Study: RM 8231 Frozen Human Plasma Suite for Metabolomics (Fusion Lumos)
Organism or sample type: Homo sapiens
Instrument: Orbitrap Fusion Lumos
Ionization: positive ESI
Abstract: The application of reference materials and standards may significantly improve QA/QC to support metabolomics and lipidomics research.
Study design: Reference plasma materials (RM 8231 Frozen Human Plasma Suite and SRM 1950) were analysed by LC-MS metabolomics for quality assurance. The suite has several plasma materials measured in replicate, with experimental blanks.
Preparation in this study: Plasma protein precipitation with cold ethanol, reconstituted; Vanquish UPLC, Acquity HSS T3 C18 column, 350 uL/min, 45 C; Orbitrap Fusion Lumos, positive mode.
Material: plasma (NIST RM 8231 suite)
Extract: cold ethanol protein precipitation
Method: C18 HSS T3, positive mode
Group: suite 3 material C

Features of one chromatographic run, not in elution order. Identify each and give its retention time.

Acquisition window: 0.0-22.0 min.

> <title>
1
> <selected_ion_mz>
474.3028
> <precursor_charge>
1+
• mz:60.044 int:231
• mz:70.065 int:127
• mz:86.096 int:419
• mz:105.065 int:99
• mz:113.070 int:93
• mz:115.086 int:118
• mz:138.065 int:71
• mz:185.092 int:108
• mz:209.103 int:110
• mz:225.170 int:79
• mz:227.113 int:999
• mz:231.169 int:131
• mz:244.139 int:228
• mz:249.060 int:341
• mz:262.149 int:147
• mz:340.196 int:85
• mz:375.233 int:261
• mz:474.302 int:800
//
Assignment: Likely formula C20H39N7O6 ([M+H]+, ion C20H40N7O6+). Eluted at 400 s.

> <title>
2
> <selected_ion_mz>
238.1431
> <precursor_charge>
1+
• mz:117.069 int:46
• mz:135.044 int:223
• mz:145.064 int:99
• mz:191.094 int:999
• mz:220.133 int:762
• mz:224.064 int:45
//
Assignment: Likely formula C13H19NO3 ([M+H]+, ion C13H20NO3+). Likely class: Benzodioxoles. Eluted at 463 s.
Candidates for C13H19NO3 [M+H]+, with the chance of each: 1-(1,3-benzodioxol-5-yl)-2-(ethylamino)butan-1-ol, CCNC(CC)C(O)c1ccc2c(c1)OCO2 (in silico): 0.17; other: 0.83

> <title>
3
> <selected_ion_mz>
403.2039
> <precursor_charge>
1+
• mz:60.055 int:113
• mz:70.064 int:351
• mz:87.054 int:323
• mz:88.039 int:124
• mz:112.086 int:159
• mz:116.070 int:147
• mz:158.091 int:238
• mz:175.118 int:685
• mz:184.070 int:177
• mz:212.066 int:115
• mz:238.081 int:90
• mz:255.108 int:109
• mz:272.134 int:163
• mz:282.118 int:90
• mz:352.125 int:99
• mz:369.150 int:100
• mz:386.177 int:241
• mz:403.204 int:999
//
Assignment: Likely formula C14H26N8O6 ([M+H]+, ion C14H27N8O6+). Likely class: Polypeptides. Eluted at 414 s.
Candidates for C14H26N8O6 [M+H]+, with the chance of each: Asn-Asn-Arg, NC(=O)CC(N)C(=O)NC(CC(N)=O)C(=O)NC(CCCN=C(N)N)C(=O)O: 0.46; other: 0.54

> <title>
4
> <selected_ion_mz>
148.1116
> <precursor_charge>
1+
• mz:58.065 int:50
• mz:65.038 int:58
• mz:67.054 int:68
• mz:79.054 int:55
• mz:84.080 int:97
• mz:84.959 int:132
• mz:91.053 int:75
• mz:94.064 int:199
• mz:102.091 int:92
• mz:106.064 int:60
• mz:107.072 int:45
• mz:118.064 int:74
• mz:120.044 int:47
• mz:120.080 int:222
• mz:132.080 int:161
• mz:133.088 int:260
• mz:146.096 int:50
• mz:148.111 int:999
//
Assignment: Ion formula C10H14N+; adduct and structure open. Eluted at 375 s.

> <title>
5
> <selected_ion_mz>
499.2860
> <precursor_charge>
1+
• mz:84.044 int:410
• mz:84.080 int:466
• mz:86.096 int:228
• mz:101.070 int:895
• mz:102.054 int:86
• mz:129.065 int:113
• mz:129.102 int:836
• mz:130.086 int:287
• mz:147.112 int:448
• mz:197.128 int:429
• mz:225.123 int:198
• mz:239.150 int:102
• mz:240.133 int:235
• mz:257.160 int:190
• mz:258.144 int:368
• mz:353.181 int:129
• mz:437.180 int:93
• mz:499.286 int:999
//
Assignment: Likely formula C22H38N6O7 ([M+H]+, ion C22H39N6O7+). Likely class: Polypeptides. Eluted at 369 s.
Candidates for C22H38N6O7 [M+H]+, with the chance of each: CC(C)CC(NC(=O)C1CCC(=O)N1)C(=O)NC(CCC(N)=O)C(=O)NC(CCCCN)C(=O)O (in silico): 0.09; CCC(C)C(NC(=O)C1CCC(=O)N1)C(=O)NC(CCC(N)=O)C(=O)NC(CCCCN)C(=O)O (in silico): 0.08; other: 0.83

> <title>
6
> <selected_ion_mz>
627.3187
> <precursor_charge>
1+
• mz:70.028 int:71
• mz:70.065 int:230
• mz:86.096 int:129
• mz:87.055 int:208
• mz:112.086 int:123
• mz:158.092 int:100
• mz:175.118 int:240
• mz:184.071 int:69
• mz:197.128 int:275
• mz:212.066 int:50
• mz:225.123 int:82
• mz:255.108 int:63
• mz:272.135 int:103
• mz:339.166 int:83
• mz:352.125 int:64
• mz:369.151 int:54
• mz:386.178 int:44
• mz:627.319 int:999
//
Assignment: Likely formula C25H42N10O9 ([M+H]+, ion C25H43N10O9+). Eluted at 381 s.

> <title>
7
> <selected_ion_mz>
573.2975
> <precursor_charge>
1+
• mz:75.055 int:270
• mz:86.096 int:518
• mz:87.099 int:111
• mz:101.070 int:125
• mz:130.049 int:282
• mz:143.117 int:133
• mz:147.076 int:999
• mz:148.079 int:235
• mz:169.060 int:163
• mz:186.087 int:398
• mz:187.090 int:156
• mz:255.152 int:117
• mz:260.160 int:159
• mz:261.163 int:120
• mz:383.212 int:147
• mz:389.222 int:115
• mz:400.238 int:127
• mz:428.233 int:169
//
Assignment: Likely formula C23H40N8O9 ([M+H]+, ion C23H41N8O9+). Likely class: Polypeptides. Eluted at 351 s.

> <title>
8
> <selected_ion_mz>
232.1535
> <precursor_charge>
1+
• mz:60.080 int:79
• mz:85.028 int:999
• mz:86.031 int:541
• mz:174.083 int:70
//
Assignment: CAR 4:0, C11H21NO4, [M+H]+ (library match). Class: acylcarnitine. Eluted at 309 s.

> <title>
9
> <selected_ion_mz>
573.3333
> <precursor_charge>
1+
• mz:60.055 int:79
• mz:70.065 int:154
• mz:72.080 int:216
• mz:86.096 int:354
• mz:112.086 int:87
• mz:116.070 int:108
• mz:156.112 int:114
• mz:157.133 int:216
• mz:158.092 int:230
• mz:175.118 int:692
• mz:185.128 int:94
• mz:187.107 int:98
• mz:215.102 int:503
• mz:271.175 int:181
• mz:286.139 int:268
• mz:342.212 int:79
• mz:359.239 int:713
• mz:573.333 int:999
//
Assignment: Likely formula C24H44N8O8 ([M+H]+, ion C24H45N8O8+). Likely class: Carboxylic acids and derivatives. Eluted at 383 s.
Candidates for C24H44N8O8 [M+H]+, with the chance of each: CC(C)CC(NC(=O)C(C)NC(=O)C(CC(=O)O)NC(=O)C(N)C(C)C)C(=O)NC(CCCNC(=N)N)C(=O)O (in silico): 0.12; other: 0.88

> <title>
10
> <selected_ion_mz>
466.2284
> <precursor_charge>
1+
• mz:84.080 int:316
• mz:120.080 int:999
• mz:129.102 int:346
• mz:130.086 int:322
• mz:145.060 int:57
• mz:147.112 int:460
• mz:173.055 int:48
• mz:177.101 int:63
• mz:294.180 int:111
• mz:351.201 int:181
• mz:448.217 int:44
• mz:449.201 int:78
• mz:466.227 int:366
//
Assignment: Likely formula C21H31N5O7 ([M+H]+, ion C21H32N5O7+). Eluted at 312 s.
Candidates for C21H31N5O7 [M+H]+, with the chance of each: NCCCCC(NC(=O)C(Cc1ccccc1)NC(=O)CNC(=O)C(N)CC(=O)O)C(=O)O (in silico): 0.22; other: 0.78

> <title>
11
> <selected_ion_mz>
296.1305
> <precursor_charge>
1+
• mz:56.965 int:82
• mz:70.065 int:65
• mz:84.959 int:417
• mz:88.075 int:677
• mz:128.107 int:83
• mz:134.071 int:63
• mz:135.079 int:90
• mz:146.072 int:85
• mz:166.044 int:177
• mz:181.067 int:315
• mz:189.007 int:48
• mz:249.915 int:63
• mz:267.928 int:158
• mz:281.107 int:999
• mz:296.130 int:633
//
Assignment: Likely formula C15H21NO3S ([M+H]+, ion C15H22NO3S+). Likely class: Benzene and substituted derivatives. Eluted at 439 s.
Candidates for C15H21NO3S [M+H]+, with the chance of each: CS(=O)c1ccc(C(=O)C(C)(C)N2CCOCC2)cc1 (in silico): 0.17; other: 0.83

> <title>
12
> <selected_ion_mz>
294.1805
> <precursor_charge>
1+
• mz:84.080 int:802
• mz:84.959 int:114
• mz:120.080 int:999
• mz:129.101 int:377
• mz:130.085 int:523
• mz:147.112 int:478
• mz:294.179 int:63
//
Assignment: Ion formula C15H24N3O3+; adduct and structure open. Likely class: Carboxylic acids and derivatives. Eluted at 313 s.

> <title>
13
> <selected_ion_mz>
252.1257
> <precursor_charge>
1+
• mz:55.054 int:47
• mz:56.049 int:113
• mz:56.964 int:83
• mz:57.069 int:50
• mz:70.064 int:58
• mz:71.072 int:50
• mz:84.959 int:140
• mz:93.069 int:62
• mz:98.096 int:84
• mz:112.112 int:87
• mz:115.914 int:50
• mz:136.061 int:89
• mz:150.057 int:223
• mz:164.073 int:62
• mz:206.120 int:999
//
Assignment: Likely formula C10H21NO4S ([M+H]+, ion C10H22NO4S+). Likely class: Carboxylic acids and derivatives. Eluted at 355 s.
Candidates for C10H21NO4S [M+H]+, with the chance of each: 2-(2-ethylsulfonylethylamino)-4-methylpentanoic acid, CCS(=O)(=O)CCNC(CC(C)C)C(=O)O: 0.19; 2-(butylsulfonylamino)-4-methylpentanoic acid, CCCCS(=O)(=O)NC(CC(C)C)C(=O)O: 0.06; other: 0.75

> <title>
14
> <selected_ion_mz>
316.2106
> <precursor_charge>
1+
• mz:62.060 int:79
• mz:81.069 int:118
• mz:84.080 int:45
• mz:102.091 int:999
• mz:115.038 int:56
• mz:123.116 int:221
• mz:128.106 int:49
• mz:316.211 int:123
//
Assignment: Likely formula C16H29NO5 ([M+H]+, ion C16H30NO5+). Likely class: Fatty Acyls. Eluted at 436 s.
Candidates for C16H29NO5 [M+H]+, with the chance of each: COC(=O)CCC(=O)OCCN1C(C)(C)CC(O)CC1(C)C: 0.11; CC1(C)CC(OC(=O)CCCC(=O)O)CC(C)(C)N1CCO (in silico): 0.03; COC(=O)CCC(=O)OC1CC(C)(C)N(CCO)C(C)(C)C1 (in silico): 0.03; other: 0.83

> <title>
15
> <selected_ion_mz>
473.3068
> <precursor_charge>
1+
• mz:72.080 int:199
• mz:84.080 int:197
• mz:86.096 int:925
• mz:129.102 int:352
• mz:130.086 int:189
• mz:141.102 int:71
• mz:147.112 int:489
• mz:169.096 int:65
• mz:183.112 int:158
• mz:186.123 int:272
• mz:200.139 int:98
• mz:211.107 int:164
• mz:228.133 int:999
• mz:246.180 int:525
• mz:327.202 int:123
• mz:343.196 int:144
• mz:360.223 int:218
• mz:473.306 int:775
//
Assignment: Likely formula C21H40N6O6 ([M+H]+, ion C21H41N6O6+). Likely class: Polypeptides. Eluted at 332 s.
Candidates for C21H40N6O6 [M+H]+, with the chance of each: CCC(C)C(N)C(=O)NC(CC(N)=O)C(=O)NC(C(=O)NC(CCCCN)C(=O)O)C(C)C (in silico): 0.17; other: 0.83

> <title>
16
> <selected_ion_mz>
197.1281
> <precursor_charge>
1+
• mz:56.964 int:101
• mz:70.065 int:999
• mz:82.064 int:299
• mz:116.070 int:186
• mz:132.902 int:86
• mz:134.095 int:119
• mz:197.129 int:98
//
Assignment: Likely formula C10H16N2O2 ([M+H]+, ion C10H17N2O2+). Likely class: Carboxylic acids and derivatives. Eluted at 400 s.

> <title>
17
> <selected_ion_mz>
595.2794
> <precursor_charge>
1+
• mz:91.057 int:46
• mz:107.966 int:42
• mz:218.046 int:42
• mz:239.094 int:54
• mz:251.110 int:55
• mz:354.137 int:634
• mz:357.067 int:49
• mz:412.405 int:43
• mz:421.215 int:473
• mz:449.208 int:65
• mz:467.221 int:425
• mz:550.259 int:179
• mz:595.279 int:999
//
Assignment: Likely formula C23H40N8O9 ([M+Na]+, ion C23H40N8NaO9+). Another ion of the same compound would help confirm this. Eluted at 351 s.

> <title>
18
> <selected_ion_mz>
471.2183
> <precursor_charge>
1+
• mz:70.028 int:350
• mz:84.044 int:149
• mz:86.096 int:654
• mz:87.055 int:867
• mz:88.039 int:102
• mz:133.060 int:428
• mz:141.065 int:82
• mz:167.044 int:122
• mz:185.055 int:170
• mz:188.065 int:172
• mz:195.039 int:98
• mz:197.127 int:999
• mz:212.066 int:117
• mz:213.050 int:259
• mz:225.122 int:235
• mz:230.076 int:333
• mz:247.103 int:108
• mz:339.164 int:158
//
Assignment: Likely formula C19H30N6O8 ([M+H]+, ion C19H31N6O8+). Likely class: Polypeptides. Eluted at 403 s.
Candidates for C19H30N6O8 [M+H]+, with the chance of each: CC(C)CC(NC(=O)C1CCC(=O)N1)C(=O)NC(CC(N)=O)C(=O)NC(CC(N)=O)C(=O)O (in silico): 0.07; CCC(C)C(NC(=O)C1CCC(=O)N1)C(=O)NC(CC(N)=O)C(=O)NC(CC(N)=O)C(=O)O (in silico): 0.04; other: 0.89

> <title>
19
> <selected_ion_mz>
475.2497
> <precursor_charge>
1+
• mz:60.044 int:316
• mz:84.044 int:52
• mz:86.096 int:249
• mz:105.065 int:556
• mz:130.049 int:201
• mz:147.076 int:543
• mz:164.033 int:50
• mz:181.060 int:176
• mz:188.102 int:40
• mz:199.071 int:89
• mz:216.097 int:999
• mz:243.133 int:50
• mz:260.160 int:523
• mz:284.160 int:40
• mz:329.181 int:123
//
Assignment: Likely formula C19H34N6O8 ([M+H]+, ion C19H35N6O8+). Likely class: Polypeptides. Eluted at 296 s.
Candidates for C19H34N6O8 [M+H]+, with the chance of each: CC(C)CC(NC(=O)C(CCC(N)=O)NC(=O)C(N)CO)C(=O)NC(CCC(N)=O)C(=O)O (in silico): 0.15; CCC(C)C(NC(=O)C(CCC(N)=O)NC(=O)C(N)CO)C(=O)NC(CCC(N)=O)C(=O)O (in silico): 0.06; other: 0.79

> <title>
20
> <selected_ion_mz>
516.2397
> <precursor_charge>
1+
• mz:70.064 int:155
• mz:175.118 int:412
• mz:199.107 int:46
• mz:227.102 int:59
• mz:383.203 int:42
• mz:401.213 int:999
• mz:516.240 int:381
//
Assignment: Likely formula C20H33N7O9 ([M+H]+, ion C20H34N7O9+). Likely class: Polypeptides. Eluted at 381 s.
Candidates for C20H33N7O9 [M+H]+, with the chance of each: N=C(N)NCCCC(NC(=O)C(CCC(=O)O)NC(=O)C1CCCN1C(=O)C(N)CC(=O)O)C(=O)O (in silico): 0.12; other: 0.88

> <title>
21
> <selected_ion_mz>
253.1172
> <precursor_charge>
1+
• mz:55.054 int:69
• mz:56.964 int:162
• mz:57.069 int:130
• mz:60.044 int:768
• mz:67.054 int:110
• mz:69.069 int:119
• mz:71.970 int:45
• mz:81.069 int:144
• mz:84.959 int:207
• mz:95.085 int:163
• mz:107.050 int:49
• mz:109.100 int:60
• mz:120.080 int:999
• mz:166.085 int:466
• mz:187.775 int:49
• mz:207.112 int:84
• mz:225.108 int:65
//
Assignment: Ser-phe, NC(CO)C(=O)NC(Cc1ccccc1)C(=O)O or a close isomer (C12H16N2O4, [M+H]+). Likely class: Carboxylic acids and derivatives. Eluted at 379 s.
Candidates for C12H16N2O4 [M+H]+, with the chance of each: Ser-phe, NC(CO)C(=O)NC(Cc1ccccc1)C(=O)O: 0.95; other: 0.05

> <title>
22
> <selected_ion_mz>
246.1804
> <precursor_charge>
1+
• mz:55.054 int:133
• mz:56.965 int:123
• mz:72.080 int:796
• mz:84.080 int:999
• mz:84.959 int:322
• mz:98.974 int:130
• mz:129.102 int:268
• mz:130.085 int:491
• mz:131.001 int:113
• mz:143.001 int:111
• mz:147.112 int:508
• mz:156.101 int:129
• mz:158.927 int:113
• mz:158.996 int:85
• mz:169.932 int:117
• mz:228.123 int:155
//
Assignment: Ion formula C11H24N3O3+; adduct and structure open. Likely class: Carboxylic acids and derivatives. May be an in-source fragment. Eluted at 334 s.

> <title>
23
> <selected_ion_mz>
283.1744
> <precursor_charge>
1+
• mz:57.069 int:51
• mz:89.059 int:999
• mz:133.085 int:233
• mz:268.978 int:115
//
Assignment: C12H26O7, seen as [M+H]+; assigned to Hexaethylene glycol, OCCOCCOCCOCCOCCOCCO. Likely class: Organooxygen compounds. Eluted at 469 s.
Candidates for C12H26O7 [M+H]+, with the chance of each: Hexaethylene glycol, OCCOCCOCCOCCOCCOCCO: 0.91; other: 0.09

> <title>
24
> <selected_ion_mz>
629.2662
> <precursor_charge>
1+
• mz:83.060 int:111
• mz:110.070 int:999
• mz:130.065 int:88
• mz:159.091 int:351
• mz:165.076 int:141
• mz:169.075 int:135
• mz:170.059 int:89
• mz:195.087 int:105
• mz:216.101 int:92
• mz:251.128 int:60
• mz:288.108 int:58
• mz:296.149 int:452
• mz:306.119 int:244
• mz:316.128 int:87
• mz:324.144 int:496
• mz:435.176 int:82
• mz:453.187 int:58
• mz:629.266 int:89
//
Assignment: Likely formula C28H36N8O9 ([M+H]+, ion C28H37N8O9+). Likely class: Polypeptides. Eluted at 376 s.
Candidates for C28H36N8O9 [M+H]+, with the chance of each: CC(NC(=O)C(CO)NC(=O)C(CCC(=O)O)NC(=O)C(Cc1c[nH]c2ccccc12)NC(=O)C(N)Cc1cnc[nH]1)C(=O)O (in silico): 0.18; other: 0.82

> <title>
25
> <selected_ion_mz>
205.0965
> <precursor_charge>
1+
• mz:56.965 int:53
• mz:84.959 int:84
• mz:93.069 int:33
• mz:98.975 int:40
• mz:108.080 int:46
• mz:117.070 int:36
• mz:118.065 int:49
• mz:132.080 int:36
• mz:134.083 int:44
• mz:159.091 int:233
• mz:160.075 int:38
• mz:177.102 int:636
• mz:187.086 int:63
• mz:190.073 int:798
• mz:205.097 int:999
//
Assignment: Likely formula C11H12N2O2 ([M+H]+, ion C11H13N2O2+). Eluted at 309 s.

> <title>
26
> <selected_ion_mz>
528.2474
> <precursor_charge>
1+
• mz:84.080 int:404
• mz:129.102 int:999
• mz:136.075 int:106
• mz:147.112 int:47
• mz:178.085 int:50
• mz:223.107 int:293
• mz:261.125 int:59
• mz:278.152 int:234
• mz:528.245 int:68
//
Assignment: Likely formula C23H37N5O7S ([M+H]+, ion C23H38N5O7S+). Likely class: Polypeptides. Eluted at 378 s.
Candidates for C23H37N5O7S [M+H]+, with the chance of each: CSCCC(NC(=O)C(CCCCN)NC(=O)C(Cc1ccc(O)cc1)NC(=O)C(N)CO)C(=O)O (in silico): 0.17; other: 0.83

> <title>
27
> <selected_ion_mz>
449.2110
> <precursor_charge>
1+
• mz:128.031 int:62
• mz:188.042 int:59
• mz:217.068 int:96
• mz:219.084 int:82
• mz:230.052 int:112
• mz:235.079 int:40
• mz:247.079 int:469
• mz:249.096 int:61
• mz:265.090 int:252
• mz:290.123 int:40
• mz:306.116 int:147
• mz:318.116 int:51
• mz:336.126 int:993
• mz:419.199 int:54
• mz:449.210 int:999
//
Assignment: Likely formula C18H30N6O6 ([M+Na]+, ion C18H30N6NaO6+). Likely class: Polypeptides. Another ion of the same compound would help confirm this. Eluted at 306 s.
